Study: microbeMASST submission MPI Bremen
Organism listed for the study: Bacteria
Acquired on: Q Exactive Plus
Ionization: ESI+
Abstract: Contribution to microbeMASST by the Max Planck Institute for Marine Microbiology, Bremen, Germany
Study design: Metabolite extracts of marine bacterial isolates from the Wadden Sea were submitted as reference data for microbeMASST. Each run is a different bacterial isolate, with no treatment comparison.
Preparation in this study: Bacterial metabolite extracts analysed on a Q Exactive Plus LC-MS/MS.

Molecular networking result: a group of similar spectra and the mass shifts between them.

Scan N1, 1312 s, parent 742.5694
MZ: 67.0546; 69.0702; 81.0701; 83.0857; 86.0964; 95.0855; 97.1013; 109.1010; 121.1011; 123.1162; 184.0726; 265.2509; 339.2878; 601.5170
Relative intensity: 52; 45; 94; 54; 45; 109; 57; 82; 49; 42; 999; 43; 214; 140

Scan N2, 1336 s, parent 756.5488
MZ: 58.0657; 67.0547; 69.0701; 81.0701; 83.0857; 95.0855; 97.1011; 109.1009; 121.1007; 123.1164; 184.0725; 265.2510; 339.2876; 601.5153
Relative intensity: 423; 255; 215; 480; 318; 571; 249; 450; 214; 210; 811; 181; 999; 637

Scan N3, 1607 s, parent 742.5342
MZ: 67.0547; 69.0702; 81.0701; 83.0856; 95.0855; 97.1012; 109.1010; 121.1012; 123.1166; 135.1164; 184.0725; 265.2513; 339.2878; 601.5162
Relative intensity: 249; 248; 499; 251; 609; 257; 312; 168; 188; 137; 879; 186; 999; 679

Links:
N2 vs N3: delta m/z 14.0146, +CH2
N2 vs N1: delta m/z 13.9794, +O -H2

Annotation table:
N2: Assigned ions: 339.2876 C21H39O3+, 184.0725 C5H15NO4P+, 95.0855 C7H11+, 81.0701 C6H9+. Level 3: PC 34:3 | C42H78NO8P | [M+H]+.
N3: The ion is C41H77NO8P+. Class: Glycerophospholipids.
N1: ether phosphatidylcholine; PC O-34:3; C42H80NO7P; [M+H]+. Only the total of carbons and double bonds is known.
